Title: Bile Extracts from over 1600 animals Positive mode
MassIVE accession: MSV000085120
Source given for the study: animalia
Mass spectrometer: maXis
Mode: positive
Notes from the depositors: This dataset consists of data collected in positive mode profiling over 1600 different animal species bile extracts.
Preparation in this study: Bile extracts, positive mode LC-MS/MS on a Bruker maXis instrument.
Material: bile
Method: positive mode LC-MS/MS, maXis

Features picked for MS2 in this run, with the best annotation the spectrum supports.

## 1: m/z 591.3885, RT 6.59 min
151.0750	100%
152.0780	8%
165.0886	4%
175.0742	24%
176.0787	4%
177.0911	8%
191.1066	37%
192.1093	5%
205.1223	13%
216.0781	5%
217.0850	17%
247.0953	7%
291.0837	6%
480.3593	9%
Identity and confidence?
Composition C34H55O8+; not identified further. Likely class: Prenol lipids.
Annotated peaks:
- m/z 151.0750 C9H11O2+
- m/z 175.0742 C11H11O2+
- m/z 177.0911 C11H13O2+
- m/z 191.1066 C12H15O2+
- m/z 205.1223 C13H17O2+
- m/z 217.0850 C13H13O3+
- m/z 247.0953 C14H15O4+
- m/z 291.0837 C15H15O6+

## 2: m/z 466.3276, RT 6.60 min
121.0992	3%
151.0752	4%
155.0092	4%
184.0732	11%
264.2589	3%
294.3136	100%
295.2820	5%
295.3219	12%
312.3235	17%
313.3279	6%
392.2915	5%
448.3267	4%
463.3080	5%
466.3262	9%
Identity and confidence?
Ion C23H49NO6P+, likely [M+H]+ of C23H48NO6P; structure open. Likely class: Glycerophospholipids.
Possible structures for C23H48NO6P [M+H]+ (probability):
- 0.09 CCCCCCCCC=CCCCCCCCCNCCOP(=O)(O)OCC(O)CO (in silico)
- 0.91 other
Annotated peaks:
- m/z 294.3136 C20H40N+ (loss of C3H9O6P)
- m/z 312.3235 C20H42NO+ (loss of C3H7O5P)
- m/z 392.2915 C20H43NO4P+ (loss of C3H6O2)
- m/z 466.3262 precursor

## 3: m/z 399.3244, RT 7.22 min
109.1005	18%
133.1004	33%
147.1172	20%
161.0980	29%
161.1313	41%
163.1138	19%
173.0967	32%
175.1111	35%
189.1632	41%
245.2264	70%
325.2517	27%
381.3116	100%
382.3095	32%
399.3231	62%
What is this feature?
Composition C27H43O2+; not identified further. Likely class: Steroids and steroid derivatives.
Annotated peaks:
- m/z 109.1005 C8H13+
- m/z 133.1004 C10H13+
- m/z 147.1172 C11H15+
- m/z 161.1313 C12H17+
- m/z 173.0967 C12H13O+
- m/z 175.1111 C12H15O+
- m/z 189.1632 C14H21+
- m/z 245.2264 C18H29+ (loss of C9H14O2)
- m/z 325.2517 C23H33O+ (loss of C4H10O)
- m/z 381.3116 C27H41O+ (loss of H2O)
- m/z 399.3231 precursor

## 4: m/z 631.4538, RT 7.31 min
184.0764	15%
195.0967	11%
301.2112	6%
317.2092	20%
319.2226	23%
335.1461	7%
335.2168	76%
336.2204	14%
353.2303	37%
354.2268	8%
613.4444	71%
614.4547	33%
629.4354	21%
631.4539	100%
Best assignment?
Ion C36H64NaO7+, likely [M+Na]+ of C36H64O7; structure open. Likely class: Fatty Acyls.
Annotated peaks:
- m/z 195.0967 C9H16NaO3+
- m/z 301.2112 C18H30NaO2+
- m/z 613.4444 C36H62NaO6+ (loss of H2O)
- m/z 631.4539 precursor

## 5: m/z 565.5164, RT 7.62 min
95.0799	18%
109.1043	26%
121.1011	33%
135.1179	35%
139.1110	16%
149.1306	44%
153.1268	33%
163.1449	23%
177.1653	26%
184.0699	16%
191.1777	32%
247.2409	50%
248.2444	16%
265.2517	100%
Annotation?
Composition C36H69O4+; not identified further. Likely class: Fatty Acyls.
Annotated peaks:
- m/z 121.1011 C9H13+
- m/z 135.1179 C10H15+
- m/z 139.1110 C9H15O+
- m/z 149.1306 C11H17+
- m/z 153.1268 C10H17O+
- m/z 191.1777 C14H23+
- m/z 247.2409 C18H31+
- m/z 265.2517 C18H33O+

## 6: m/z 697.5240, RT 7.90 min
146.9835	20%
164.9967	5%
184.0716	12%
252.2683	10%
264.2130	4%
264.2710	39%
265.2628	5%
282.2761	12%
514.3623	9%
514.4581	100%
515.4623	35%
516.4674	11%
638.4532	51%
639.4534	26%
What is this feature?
Ion C37H75N2NaO6P+, likely [M+Na]+ of C37H75N2O6P; structure open.
Annotated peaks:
- m/z 146.9835 C4H4O4P+
- m/z 252.2683 C17H34N+
- m/z 282.2761 C18H36NO+
- m/z 638.4532 C34H66NNaO6P+ (loss of C3H9N)

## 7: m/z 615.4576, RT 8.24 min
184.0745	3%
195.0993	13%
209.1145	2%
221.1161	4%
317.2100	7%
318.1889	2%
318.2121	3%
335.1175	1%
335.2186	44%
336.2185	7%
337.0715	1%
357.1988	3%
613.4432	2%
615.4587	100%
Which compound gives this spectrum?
Ion C36H64NaO6+, likely [M+Na]+ of C36H64O6; structure open. Likely class: Fatty Acyls.
Annotated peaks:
- m/z 357.1988 C20H30NaO4+
- m/z 615.4587 precursor

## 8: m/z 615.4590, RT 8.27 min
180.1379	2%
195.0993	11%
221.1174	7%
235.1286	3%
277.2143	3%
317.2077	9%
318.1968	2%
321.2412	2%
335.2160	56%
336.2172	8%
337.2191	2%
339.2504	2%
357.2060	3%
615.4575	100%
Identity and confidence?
Ion C36H64NaO6+, likely [M+Na]+ of C36H64O6; structure open.
Annotated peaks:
- m/z 221.1174 C13H17O3+
- m/z 235.1286 C12H20NaO3+
- m/z 335.2160 C18H32NaO4+
- m/z 357.2060 C20H30NaO4+
- m/z 615.4575 precursor

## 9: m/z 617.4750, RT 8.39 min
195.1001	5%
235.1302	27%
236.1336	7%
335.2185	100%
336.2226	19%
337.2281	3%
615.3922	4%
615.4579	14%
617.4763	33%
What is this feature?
Ion C36H66NaO6+, likely [M+Na]+ of C36H66O6; structure open. Likely class: Fatty Acyls.

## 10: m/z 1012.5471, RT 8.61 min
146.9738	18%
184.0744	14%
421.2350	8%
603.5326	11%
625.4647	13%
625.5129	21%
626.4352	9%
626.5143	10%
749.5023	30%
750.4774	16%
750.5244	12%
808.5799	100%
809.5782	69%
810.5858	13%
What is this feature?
No annotation.

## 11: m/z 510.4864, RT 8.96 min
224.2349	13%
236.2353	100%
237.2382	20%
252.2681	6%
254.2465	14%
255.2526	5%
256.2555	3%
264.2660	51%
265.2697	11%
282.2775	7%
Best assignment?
Fragments are those of a ceramide. Mass fits Cer 32:1;O2, C32H63NO3, as [M+H]+.
Annotated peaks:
- m/z 224.2349 C15H30N+
- m/z 236.2353 C16H30N+
- m/z 252.2681 C17H34N+
- m/z 254.2465 C16H32NO+
- m/z 264.2660 C18H34N+
- m/z 282.2775 C18H36NO+

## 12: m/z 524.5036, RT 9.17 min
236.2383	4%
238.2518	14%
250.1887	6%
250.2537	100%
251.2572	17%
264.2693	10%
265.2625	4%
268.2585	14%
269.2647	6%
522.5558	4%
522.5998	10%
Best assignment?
Ion C33H66NO3+, likely [M+H]+ of C33H65NO3; structure open. Likely class: Sphingolipids.
Annotated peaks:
- m/z 238.2518 C16H32N+
- m/z 250.2537 C17H32N+
- m/z 264.2693 C18H34N+
